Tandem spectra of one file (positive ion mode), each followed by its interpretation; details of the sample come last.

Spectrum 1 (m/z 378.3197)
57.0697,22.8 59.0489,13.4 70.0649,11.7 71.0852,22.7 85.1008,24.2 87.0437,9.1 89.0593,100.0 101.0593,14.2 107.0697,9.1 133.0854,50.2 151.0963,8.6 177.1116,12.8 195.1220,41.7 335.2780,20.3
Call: The ion is C20H44NO5+. Likely class: Organooxygen compounds. tR 12.7 min.
Assigned peaks: 335.2780 = C18H39O5+ | 195.1220 = C8H19O5+ | 151.0963 = C6H15O4+ | 107.0697 = C4H11O3+ | 101.0593 = C5H9O2+ | 87.0437 = C4H7O2+ | 85.1008 = C6H13+ | 71.0852 = C5H11+ | 59.0489 = C3H7O+ | 57.0697 = C4H9+

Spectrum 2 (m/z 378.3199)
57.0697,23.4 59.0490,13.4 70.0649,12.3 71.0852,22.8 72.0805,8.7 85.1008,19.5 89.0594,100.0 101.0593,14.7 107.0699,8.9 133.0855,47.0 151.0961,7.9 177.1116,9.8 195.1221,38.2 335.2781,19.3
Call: The ion is C20H44NO5+. Likely class: Organooxygen compounds. tR 12.8 min.
Assigned peaks: 335.2781 = C18H39O5+ | 195.1221 = C8H19O5+ | 151.0961 = C6H15O4+ | 107.0699 = C4H11O3+ | 101.0593 = C5H9O2+ | 85.1008 = C6H13+ | 71.0852 = C5H11+ | 59.0490 = C3H7O+ | 57.0697 = C4H9+

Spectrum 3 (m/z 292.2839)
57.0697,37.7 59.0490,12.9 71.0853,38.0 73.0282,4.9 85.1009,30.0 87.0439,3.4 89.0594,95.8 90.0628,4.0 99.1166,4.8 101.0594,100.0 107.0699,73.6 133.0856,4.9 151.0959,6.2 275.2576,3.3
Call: Ion C16H38NO3+, likely [M+NH4]+ of C16H34O3; structure open. Likely class: Organooxygen compounds. tR 12.8 min.
Candidates for C16H34O3 [M+NH4]+, with the chance of each: 2-(2-dodecoxyethoxy)ethanol, CCCCCCCCCCCCOCCOCCO, p=10% | other, p=90%
Assigned peaks: 107.0699 = C4H11O3+ | 101.0594 = C5H9O2+ | 99.1166 = C7H15+ | 85.1009 = C6H13+ | 73.0282 = C3H5O2+ | 71.0853 = C5H11+ | 59.0490 = C3H7O+ | 57.0697 = C4H9+

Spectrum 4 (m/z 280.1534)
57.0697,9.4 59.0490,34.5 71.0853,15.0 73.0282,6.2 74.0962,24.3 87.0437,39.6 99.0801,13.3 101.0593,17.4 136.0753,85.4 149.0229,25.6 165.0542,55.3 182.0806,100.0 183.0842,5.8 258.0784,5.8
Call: The ion is C15H22NO4+. Likely class: Carboxylic acids and derivatives. tR 12.9 min.
Assigned peaks: 182.0806 = C9H12NO3+ | 165.0542 = C9H9O3+ | 149.0229 = C8H5O3+ | 136.0753 = C8H10NO+ | 101.0593 = C5H9O2+ | 99.0801 = C6H11O+ | 87.0437 = C4H7O2+ | 74.0962 = C4H12N+ | 73.0282 = C3H5O2+ | 71.0853 = C5H11+ | 59.0490 = C3H7O+ | 57.0697 = C4H9+

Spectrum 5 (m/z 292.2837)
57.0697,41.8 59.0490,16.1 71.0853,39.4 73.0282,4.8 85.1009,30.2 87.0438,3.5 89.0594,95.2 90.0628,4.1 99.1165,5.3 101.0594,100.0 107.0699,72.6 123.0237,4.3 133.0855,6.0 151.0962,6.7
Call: Ion C16H38NO3+, likely [M+NH4]+ of C16H34O3; structure open. Likely class: Organooxygen compounds. tR 12.9 min.
Candidates for C16H34O3 [M+NH4]+, with the chance of each: 2-(2-dodecoxyethoxy)ethanol, CCCCCCCCCCCCOCCOCCO, p=10% | other, p=90%
Assigned peaks: 107.0699 = C4H11O3+ | 101.0594 = C5H9O2+ | 99.1165 = C7H15+ | 85.1009 = C6H13+ | 73.0282 = C3H5O2+ | 71.0853 = C5H11+ | 59.0490 = C3H7O+ | 57.0697 = C4H9+

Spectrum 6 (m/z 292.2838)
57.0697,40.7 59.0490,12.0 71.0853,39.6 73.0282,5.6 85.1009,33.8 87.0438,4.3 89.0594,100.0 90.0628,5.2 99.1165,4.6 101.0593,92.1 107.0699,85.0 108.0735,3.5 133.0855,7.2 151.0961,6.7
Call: Ion C16H38NO3+, likely [M+NH4]+ of C16H34O3; structure open. Likely class: Organooxygen compounds. tR 12.8 min.
Candidates for C16H34O3 [M+NH4]+, with the chance of each: 2-(2-dodecoxyethoxy)ethanol, CCCCCCCCCCCCOCCOCCO, p=10% | other, p=90%
Assigned peaks: 107.0699 = C4H11O3+ | 101.0593 = C5H9O2+ | 99.1165 = C7H15+ | 87.0438 = C4H7O2+ | 85.1009 = C6H13+ | 73.0282 = C3H5O2+ | 71.0853 = C5H11+ | 59.0490 = C3H7O+ | 57.0697 = C4H9+

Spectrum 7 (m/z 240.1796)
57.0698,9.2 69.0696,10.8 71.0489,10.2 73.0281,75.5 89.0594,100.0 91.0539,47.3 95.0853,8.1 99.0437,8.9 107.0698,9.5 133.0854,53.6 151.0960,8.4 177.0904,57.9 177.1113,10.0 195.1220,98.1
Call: Ion C10H26NO5+, likely [M+NH4]+ of C10H22O5; structure open. tR 12.9 min.
Assigned peaks: 195.1220 = C8H19O5+ | 177.1113 = C8H17O4+ | 151.0960 = C6H15O4+ | 107.0698 = C4H11O3+ | 99.0437 = C5H7O2+ | 95.0853 = C7H11+ | 91.0539 = C7H7+ | 89.0594 = C4H9O2+ | 73.0281 = C3H5O2+ | 71.0489 = C4H7O+ | 69.0696 = C5H9+ | 57.0698 = C4H9+

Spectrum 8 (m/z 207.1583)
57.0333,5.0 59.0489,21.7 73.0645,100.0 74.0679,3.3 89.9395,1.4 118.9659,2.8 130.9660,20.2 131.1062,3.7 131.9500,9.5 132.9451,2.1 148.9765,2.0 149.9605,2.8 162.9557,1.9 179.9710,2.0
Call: Ion C10H23O4+, likely [M+H]+ of C10H22O4; structure open. Likely class: Organooxygen compounds. tR 12.9 min.
Candidates for C10H22O4 [M+H]+, with the chance of each: COCC(C)OCC(C)OCC(C)O, p=37% | 2-[2-(2-methoxypropoxy)propoxy]propan-1-ol, COC(C)COC(C)COC(C)CO, p=7% | 1-[2-(2-methoxypropoxy)propoxy]propan-2-ol, COC(C)COC(C)COCC(C)O, p=5% | other, p=51%
Assigned peaks: 73.0645 = C4H9O+ | 59.0489 = C3H7O+ | 57.0333 = C3H5O+

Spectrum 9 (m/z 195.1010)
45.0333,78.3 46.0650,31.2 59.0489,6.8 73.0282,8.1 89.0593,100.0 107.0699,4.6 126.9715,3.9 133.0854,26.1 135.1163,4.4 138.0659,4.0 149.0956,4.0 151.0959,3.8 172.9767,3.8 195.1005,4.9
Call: Ion C11H15O3+, likely [M+H]+ of C11H14O3; structure open. tR 12.9 min.
Assigned peaks: 195.1005 = C11H15O3+ precursor | 107.0699 = C4H11O3+ | 73.0282 = C3H5O2+ | 59.0489 = C3H7O+ | 45.0333 = C2H5O+

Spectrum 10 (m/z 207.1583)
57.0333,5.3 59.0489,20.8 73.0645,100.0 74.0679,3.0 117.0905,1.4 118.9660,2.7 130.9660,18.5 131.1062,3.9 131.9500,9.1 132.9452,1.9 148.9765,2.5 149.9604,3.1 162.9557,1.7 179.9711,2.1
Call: Ion C10H23O4+, likely [M+H]+ of C10H22O4; structure open. Likely class: Organooxygen compounds. tR 12.9 min.
Candidates for C10H22O4 [M+H]+, with the chance of each: COCC(C)OCC(C)OCC(C)O, p=37% | 2-[2-(2-methoxypropoxy)propoxy]propan-1-ol, COC(C)COC(C)COC(C)CO, p=7% | 1-[2-(2-methoxypropoxy)propoxy]propan-2-ol, COC(C)COC(C)COCC(C)O, p=5% | other, p=51%
Assigned peaks: 73.0645 = C4H9O+ | 59.0489 = C3H7O+ | 57.0333 = C3H5O+

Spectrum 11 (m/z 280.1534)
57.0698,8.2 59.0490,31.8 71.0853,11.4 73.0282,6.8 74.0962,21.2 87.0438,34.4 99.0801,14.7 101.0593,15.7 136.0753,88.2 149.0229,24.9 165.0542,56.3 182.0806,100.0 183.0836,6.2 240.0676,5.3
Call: [M+H]+ of C15H21NO4; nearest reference CCCCCC(=O)NC(Cc1ccc(O)cc1)C(=O)O, or a close isomer. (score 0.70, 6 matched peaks). tR 12.9 min.
Assigned peaks: 182.0806 = C9H12NO3+ | 165.0542 = C9H9O3+ | 136.0753 = C8H10NO+ | 99.0801 = C6H11O+ | 71.0853 = C5H11+

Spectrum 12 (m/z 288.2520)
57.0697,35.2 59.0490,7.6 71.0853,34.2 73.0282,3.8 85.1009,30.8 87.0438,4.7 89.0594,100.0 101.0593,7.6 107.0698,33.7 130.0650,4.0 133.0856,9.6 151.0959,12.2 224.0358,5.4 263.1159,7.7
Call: The ion is C16H34NO3+. tR 12.8 min.
Assigned peaks: 107.0698 = C4H11O3+ | 101.0593 = C5H9O2+ | 87.0438 = C4H7O2+ | 85.1009 = C6H13+ | 71.0853 = C5H11+ | 59.0490 = C3H7O+ | 57.0697 = C4H9+

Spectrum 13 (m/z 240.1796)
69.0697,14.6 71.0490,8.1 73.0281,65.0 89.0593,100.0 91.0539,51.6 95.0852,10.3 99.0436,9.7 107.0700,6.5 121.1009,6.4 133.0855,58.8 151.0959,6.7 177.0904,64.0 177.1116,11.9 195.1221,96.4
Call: Ion C10H26NO5+, likely [M+NH4]+ of C10H22O5; structure open. tR 12.9 min.
Assigned peaks: 195.1221 = C8H19O5+ | 177.1116 = C8H17O4+ | 151.0959 = C6H15O4+ | 121.1009 = C9H13+ | 107.0700 = C4H11O3+ | 99.0436 = C5H7O2+ | 95.0852 = C7H11+ | 91.0539 = C7H7+ | 89.0593 = C4H9O2+ | 73.0281 = C3H5O2+ | 71.0490 = C4H7O+ | 69.0697 = C5H9+

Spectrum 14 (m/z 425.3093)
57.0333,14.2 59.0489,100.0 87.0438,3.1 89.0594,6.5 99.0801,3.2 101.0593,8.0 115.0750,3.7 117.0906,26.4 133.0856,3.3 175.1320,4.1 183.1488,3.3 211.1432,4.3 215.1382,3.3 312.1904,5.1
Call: Formula C21H44O8, ion [M+H]+. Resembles PPG (7) (CC(O)COC(C)COC(C)COC(C)COC(C)COC(C)COC(C)CO) but not peak for peak; possibly an isomer. (Organooxygen compounds). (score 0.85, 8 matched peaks). tR 12.9 min.
Assigned peaks: 175.1320 = C9H19O3+ | 117.0906 = C6H13O2+ | 115.0750 = C6H11O2+ | 99.0801 = C6H11O+ | 89.0594 = C4H9O2+ | 59.0489 = C3H7O+ | 57.0333 = C3H5O+

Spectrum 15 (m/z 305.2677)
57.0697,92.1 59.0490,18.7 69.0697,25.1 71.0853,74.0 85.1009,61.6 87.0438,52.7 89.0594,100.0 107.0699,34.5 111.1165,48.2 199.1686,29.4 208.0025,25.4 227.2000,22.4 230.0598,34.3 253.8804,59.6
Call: Ion C17H37O4+, likely [M+H]+ of C17H36O4; structure open. Likely class: Organooxygen compounds. tR 12.8 min.
Candidates for C17H36O4 [M+H]+, with the chance of each: 2-[2-(2-undecoxyethoxy)ethoxy]ethanol, CCCCCCCCCCCOCCOCCOCCO, p=16% | other, p=84%
Assigned peaks: 227.2000 = C14H27O2+ | 111.1165 = C8H15+ | 107.0699 = C4H11O3+ | 87.0438 = C4H7O2+ | 85.1009 = C6H13+ | 71.0853 = C5H11+ | 69.0697 = C5H9+ | 59.0490 = C3H7O+ | 57.0697 = C4H9+

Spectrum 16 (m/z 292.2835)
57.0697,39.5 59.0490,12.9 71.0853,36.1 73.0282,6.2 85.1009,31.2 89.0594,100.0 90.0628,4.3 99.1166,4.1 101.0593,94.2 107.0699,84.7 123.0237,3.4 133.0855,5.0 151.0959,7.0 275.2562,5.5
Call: Ion C16H38NO3+, likely [M+NH4]+ of C16H34O3; structure open. Likely class: Organooxygen compounds. tR 12.8 min.
Candidates for C16H34O3 [M+NH4]+, with the chance of each: 2-(2-dodecoxyethoxy)ethanol, CCCCCCCCCCCCOCCOCCO, p=10% | other, p=90%
Assigned peaks: 275.2562 = C16H35O3+ | 107.0699 = C4H11O3+ | 101.0593 = C5H9O2+ | 99.1166 = C7H15+ | 85.1009 = C6H13+ | 73.0282 = C3H5O2+ | 71.0853 = C5H11+ | 59.0490 = C3H7O+ | 57.0697 = C4H9+

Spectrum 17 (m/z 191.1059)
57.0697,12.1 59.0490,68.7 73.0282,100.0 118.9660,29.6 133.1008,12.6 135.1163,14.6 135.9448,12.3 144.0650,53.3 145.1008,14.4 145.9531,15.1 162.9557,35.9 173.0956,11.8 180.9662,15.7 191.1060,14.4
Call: The ion is C12H15O2+. tR 12.8 min.
Assigned peaks: 191.1060 = C12H15O2+ precursor | 173.0956 = C12H13O+ | 145.1008 = C11H13+ | 135.1163 = C10H15+ | 133.1008 = C10H13+ | 73.0282 = C3H5O2+ | 59.0490 = C3H7O+ | 57.0697 = C4H9+

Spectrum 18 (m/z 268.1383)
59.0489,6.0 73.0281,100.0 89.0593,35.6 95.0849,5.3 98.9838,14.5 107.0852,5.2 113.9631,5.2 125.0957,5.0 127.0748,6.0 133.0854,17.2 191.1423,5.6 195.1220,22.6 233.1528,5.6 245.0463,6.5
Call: Ion C10H22NO7+, likely [M+NH4]+ of C10H18O7; structure open. tR 12.7 min.
Assigned peaks: 195.1220 = C8H19O5+ | 133.0854 = C6H13O3+ | 127.0748 = C7H11O2+ | 125.0957 = C8H13O+ | 107.0852 = C8H11+ | 95.0849 = C7H11+ | 89.0593 = C4H9O2+ | 73.0281 = C3H5O2+ | 59.0489 = C3H7O+

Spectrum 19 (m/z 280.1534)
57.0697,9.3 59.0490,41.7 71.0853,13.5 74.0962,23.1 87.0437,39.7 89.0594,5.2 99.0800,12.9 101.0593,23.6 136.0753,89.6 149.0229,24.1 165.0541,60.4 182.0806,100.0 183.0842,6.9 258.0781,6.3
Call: The ion is C15H22NO4+. Likely class: Carboxylic acids and derivatives. tR 12.9 min.
Assigned peaks: 182.0806 = C9H12NO3+ | 165.0541 = C9H9O3+ | 149.0229 = C8H5O3+ | 136.0753 = C8H10NO+ | 101.0593 = C5H9O2+ | 99.0800 = C6H11O+ | 87.0437 = C4H7O2+ | 74.0962 = C4H12N+ | 71.0853 = C5H11+ | 59.0490 = C3H7O+ | 57.0697 = C4H9+

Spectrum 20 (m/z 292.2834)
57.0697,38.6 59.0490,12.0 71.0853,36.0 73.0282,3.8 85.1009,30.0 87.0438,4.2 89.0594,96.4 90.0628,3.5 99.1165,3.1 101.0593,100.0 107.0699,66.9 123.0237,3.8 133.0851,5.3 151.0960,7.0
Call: Ion C16H38NO3+, likely [M+NH4]+ of C16H34O3; structure open. Likely class: Organooxygen compounds. tR 12.9 min.
Candidates for C16H34O3 [M+NH4]+, with the chance of each: 2-(2-dodecoxyethoxy)ethanol, CCCCCCCCCCCCOCCOCCO, p=10% | other, p=90%
Assigned peaks: 107.0699 = C4H11O3+ | 101.0593 = C5H9O2+ | 87.0438 = C4H7O2+ | 85.1009 = C6H13+ | 71.0853 = C5H11+ | 59.0490 = C3H7O+ | 57.0697 = C4H9+

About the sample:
Sample origin: Archangium primigenium
Instrument: Orbitrap Fusion
Method: Orbitrap Fusion
Dataset: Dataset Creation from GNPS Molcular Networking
Tags: Archangium
